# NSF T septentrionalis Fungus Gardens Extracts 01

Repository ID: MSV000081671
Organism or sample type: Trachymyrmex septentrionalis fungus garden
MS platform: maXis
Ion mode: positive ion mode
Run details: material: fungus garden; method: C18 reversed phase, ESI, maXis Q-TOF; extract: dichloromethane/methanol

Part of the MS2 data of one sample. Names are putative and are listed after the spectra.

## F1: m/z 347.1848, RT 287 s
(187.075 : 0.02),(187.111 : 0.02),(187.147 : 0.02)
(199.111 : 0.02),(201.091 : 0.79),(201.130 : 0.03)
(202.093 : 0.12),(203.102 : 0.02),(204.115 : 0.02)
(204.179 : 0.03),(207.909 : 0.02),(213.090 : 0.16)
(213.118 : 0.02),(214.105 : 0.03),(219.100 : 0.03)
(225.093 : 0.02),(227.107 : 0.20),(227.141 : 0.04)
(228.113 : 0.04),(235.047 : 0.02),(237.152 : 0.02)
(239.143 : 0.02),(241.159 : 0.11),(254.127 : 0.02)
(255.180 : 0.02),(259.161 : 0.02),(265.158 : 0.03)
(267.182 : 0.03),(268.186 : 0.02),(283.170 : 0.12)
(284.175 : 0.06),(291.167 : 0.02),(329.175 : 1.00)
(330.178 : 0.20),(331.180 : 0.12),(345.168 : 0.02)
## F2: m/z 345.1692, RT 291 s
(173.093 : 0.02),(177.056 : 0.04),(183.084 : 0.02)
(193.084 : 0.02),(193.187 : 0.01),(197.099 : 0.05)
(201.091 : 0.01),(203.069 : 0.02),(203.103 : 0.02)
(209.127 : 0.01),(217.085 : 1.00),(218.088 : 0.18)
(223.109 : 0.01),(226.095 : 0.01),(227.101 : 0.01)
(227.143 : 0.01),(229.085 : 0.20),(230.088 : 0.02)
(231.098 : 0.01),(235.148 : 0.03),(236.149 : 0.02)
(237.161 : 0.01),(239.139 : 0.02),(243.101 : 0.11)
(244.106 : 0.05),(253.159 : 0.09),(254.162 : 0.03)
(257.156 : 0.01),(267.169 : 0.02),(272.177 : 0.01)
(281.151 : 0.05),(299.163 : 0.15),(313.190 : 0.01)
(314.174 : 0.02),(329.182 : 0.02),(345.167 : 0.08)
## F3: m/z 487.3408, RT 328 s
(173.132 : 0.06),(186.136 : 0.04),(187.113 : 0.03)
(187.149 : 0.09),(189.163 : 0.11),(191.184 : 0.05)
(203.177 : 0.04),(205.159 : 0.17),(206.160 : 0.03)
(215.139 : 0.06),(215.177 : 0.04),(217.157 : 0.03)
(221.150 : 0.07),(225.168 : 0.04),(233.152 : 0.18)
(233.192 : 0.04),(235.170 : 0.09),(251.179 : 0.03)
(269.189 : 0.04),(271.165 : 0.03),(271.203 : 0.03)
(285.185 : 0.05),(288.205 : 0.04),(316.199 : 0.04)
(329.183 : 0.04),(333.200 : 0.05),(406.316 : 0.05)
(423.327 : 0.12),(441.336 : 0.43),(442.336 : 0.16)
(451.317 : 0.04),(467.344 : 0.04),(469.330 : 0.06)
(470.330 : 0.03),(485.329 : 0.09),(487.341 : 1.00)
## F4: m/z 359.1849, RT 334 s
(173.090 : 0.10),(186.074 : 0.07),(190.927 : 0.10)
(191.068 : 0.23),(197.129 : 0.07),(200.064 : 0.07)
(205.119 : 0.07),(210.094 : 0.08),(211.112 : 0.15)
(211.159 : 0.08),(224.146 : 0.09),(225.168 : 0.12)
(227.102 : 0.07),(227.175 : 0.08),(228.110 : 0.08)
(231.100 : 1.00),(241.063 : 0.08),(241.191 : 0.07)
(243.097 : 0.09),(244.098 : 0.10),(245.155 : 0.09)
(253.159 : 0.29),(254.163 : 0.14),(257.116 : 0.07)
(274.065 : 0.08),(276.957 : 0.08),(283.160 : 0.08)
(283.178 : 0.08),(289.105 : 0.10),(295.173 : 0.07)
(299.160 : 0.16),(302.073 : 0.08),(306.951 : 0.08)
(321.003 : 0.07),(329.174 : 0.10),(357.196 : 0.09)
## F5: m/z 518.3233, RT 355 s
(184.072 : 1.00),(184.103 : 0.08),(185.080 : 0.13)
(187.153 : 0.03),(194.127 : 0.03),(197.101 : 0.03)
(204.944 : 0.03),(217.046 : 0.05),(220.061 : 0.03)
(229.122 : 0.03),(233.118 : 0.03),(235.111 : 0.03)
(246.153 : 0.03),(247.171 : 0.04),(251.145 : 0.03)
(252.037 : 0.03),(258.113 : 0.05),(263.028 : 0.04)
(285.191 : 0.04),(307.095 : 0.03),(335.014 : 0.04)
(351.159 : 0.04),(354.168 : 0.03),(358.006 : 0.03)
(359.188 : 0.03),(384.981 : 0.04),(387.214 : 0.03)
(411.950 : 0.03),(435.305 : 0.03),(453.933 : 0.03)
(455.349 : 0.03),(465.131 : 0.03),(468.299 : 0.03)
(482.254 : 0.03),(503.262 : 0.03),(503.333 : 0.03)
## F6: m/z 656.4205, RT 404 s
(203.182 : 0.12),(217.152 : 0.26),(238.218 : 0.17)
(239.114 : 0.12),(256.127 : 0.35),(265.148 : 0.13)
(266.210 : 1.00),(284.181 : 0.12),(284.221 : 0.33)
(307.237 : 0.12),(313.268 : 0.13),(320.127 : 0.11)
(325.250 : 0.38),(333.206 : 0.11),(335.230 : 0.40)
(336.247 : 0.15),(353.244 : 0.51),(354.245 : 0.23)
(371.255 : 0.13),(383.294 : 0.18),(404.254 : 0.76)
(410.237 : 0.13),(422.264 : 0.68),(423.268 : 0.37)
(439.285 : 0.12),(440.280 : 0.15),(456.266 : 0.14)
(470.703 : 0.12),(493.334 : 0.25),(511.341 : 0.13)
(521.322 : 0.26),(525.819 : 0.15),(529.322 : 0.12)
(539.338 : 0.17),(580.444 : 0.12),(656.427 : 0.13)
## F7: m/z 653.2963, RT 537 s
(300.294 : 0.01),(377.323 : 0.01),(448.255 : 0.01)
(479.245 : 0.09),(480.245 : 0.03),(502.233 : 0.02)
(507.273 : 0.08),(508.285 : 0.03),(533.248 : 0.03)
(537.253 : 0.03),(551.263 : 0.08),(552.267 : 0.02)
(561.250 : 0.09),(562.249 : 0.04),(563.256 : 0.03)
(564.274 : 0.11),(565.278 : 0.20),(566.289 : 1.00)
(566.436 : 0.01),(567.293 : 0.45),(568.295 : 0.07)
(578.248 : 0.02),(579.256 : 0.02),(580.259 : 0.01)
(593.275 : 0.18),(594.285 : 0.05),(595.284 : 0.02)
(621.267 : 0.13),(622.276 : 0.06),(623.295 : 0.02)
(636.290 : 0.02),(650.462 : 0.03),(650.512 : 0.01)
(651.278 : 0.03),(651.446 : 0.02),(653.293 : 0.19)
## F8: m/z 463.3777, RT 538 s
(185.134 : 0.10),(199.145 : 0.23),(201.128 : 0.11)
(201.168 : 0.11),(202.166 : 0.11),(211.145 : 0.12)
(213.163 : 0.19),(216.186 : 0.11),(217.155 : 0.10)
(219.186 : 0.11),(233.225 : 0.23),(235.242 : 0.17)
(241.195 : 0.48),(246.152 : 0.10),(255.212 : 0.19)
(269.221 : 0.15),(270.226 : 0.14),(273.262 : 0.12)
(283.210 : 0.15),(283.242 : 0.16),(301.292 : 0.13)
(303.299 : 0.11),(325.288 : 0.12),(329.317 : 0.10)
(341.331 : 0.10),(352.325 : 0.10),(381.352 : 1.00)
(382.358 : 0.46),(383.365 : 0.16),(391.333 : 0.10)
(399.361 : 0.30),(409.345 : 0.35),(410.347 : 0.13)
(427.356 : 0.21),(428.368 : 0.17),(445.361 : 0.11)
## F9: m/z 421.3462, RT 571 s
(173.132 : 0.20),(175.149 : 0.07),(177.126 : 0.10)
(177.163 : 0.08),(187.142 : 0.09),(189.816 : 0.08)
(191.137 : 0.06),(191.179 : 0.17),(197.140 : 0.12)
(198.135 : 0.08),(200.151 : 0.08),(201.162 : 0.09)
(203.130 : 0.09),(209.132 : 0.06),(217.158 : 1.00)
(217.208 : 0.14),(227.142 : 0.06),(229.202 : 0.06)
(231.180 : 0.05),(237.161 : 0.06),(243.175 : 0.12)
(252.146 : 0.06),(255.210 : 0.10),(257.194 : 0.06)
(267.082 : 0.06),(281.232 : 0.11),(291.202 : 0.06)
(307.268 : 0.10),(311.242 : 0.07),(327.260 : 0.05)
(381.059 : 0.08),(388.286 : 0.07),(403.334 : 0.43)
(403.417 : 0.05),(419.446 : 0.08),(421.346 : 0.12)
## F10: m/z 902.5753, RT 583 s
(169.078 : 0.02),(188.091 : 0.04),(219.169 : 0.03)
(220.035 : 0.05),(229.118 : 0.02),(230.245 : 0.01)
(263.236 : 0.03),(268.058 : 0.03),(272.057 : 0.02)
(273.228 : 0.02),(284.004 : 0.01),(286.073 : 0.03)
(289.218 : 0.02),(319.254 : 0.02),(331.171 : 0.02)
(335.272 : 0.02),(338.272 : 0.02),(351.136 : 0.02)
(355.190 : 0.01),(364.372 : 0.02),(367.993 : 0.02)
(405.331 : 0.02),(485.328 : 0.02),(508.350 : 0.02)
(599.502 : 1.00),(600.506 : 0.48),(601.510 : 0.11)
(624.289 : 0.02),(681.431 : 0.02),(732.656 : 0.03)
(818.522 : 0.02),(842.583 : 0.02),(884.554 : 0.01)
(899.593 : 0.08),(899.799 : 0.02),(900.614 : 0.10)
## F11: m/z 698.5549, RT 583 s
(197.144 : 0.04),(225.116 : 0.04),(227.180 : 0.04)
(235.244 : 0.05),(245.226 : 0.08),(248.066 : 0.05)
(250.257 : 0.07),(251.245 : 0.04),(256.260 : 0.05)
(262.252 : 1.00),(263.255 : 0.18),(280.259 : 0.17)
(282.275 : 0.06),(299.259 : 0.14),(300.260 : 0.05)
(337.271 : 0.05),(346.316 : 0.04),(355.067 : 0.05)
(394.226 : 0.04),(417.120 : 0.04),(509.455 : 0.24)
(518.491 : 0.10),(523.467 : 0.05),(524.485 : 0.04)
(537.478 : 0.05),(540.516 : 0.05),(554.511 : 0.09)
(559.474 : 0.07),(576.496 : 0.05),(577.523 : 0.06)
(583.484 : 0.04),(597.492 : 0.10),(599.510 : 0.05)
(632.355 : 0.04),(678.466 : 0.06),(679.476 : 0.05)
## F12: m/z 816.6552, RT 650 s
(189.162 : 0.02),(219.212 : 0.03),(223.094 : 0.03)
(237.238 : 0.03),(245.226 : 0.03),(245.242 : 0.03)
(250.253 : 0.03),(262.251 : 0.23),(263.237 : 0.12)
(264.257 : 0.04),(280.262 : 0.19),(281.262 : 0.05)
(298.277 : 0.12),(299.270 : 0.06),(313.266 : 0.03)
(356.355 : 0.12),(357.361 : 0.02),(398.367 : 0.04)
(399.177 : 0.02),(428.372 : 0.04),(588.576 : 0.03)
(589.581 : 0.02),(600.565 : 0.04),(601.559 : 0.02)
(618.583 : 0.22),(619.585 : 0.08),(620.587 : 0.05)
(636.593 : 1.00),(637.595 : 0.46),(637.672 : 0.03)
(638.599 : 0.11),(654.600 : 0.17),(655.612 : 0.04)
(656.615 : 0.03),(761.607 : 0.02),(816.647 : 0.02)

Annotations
F1 (347.1848): Likely formula C20H26O5 ([M+H]+, ion C20H27O5+). Likely class: Prenol lipids.
Ranked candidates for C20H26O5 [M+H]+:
- CC(O)(CO)c1ccc2c(c1)C(=O)CC1C(C)(C(=O)O)CCCC21C, p=0.44
- none of these, p=0.56
Peaks:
- 201.091: C13H13O2+
- 213.090: C14H13O2+
- 227.107: C15H15O2+
- 241.159: C17H21O+
- 283.170: C19H23O2+ loss of CH2O2 + H2O
- 329.175: C20H25O4+ loss of H2O
F2 (345.1692): Likely formula C20H24O5 ([M+H]+, ion C20H25O5+). Likely class: Prenol lipids.
Ranked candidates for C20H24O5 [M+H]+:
- CC(C(=O)O)c1ccc2c(c1)C(=O)CC1C(C)(C(=O)O)CCCC21C (in silico), p=0.19
- CC1(C(=O)O)CCCC2(C)C3=C(CCC12)C(=O)C1=C(CC3)C(=O)OC1, p=0.05
- none of these, p=0.76
Peaks:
- 217.085: C13H13O3+
- 229.085: C14H13O3+
- 243.101: C15H15O3+
- 253.159: C18H21O+ loss of C2H4O4
- 299.163: C19H23O3+ loss of CH2O2
- 345.167: precursor
F3 (487.3408): Composition C30H47O5+; not identified further.
Peaks:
- 173.132: C13H17+
- 205.159: C14H21O+
- 233.152: C15H21O2+
- 251.179: C19H23+
- 269.189: C19H25O+
- 285.185: C19H25O2+
- 423.327: C29H43O2+ loss of CH2O2 + H2O
- 441.336: C29H45O3+ loss of CH2O2
- 469.330: C30H45O4+ loss of H2O
- 487.341: precursor
F4 (359.1849): Composition C21H27O5+; not identified further.
Peaks:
- 211.112: C15H15O+
- 231.100: C14H15O3+
- 253.159: C18H21O+
- 257.116: C16H17O3+
- 329.174: C20H25O4+ loss of CH2O
F5 (518.3233): Composition C26H49NO7P+; not identified further. Likely class: Glycerophospholipids.
Peaks:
- 184.072: C9H12O4+•
- 185.080: C9H13O4+
- 258.113: C15H16NO3+
F6 (656.4205): Likely formula C32H57N5O9 ([M+H]+, ion C32H58N5O9+). Likely class: Peptidomimetics.
Ranked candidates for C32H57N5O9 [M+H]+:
- Stephensiolide G, CCCCCCCCCCCC(=O)NC1C(=O)NC(CO)C(=O)NC(CO)C(=O)NC(C(C)C)C(=O)NC(C(C)C)C(=O)OC1C, p=0.18
- none of these, p=0.82
Peaks:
- 239.114: C10H15N4O3+
- 266.210: C16H28NO2+
- 284.181: C10H26N3O6+
- 307.237: C18H31N2O2+
- 320.127: C20H18NO3+
- 325.250: C18H33N2O3+
- 353.244: C19H33N2O4+
- 371.255: C19H35N2O5+
- 383.294: C26H39O2+
- 404.254: C22H34N3O4+
- 422.264: C22H36N3O5+
- 456.266: C17H38N5O9+
- 511.341: C30H45N3O4+•
- 521.322: C28H45N2O7+
- 529.322: C25H45N4O8+
- 656.427: precursor
F7 (653.2963): Likely formula C37H40N4O7 ([M+H]+, ion C37H41N4O7+). Likely class: Tetrapyrroles and derivatives.
Ranked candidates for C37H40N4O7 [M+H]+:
- C=Cc1c(C)c2cc3nc(c4c5nc(cc6[nH]c(cc1[nH]2)c(C)c6CC)C(C)=C5C(=O)OC4(OC)C(=O)OC)C(CCC(=O)OC)C3C, p=0.15
- C=Cc1c(C)c2cc3nc(c(C(=O)C(=O)OC)c4nc(cc5[nH]c(cc1[nH]2)c(C)c5CC)C(C)=C4C(=O)OC)C(CCC(=O)OC)C3C (in silico), p=0.05
- none of these, p=0.80
Peaks:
- 551.263: C33H35N4O4+
- 561.250: C34H33N4O4+ loss of C3H8O3
- 564.274: C36H38NO5+ loss of CH3N3O2
- 566.289: C36H40NO5+ loss of CHN3O2
- 593.275: C35H37N4O5+ loss of C2H4O2
- 653.293: precursor
F8 (463.3777): Composition C29H51O4+; not identified further. (p = 0.97).
Peaks:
- 201.128: C14H17O+
- 213.163: C16H21+
- 233.225: C17H29+
- 235.242: C17H31+
- 241.195: C18H25+
- 381.352: C28H45+ loss of CH6O4
- 383.365: C28H47+ loss of CH4O4
- 399.361: C28H47O+ loss of CH2O2 + H2O
- 409.345: C29H45O+ loss of 3 H2O
- 427.356: C29H47O2+ loss of 2 H2O
F9 (421.3462): Composition C30H45O+; not identified further. Likely class: Prenol lipids.
Peaks:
- 173.132: C13H17+
- 175.149: C13H19+
- 177.126: C12H17O+
- 177.163: C13H21+
- 191.179: C14H23+
- 209.132: C16H17+
- 217.158: C15H21O+
- 227.142: C16H19O+
- 243.175: C17H23O+
- 255.210: C19H27+
- 403.334: C30H43+ loss of H2O
F10 (902.5753): Composition C47H85NO13P+; not identified further. Likely class: Glycerophospholipids.
Peaks:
- 599.502: C39H67O4+
F11 (698.5549): Likely formula C40H75NO8 ([M+H]+, ion C40H76NO8+). Likely class: Sphingolipids.
Peaks:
- 245.226: C18H29+
- 262.252: C18H32N+
- 299.259: C18H35O3+
- 509.455: C32H61O4+
- 518.491: C34H64NO2+
- 540.516: C37H66NO+
- 554.511: C34H68NO4+
- 576.496: C36H66NO4+
F12 (816.6552): Likely formula C46H89NO10 ([M+H]+, ion C46H90NO10+). Likely class: Sphingolipids. (p = 0.90).
Peaks:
- 263.237: C18H31O+
- 280.262: C18H34NO+
- 428.372: C25H50NO4+
- 618.583: C40H76NO3+
- 636.593: C40H78NO4+
- 654.600: C40H80NO5+
- 816.647: precursor
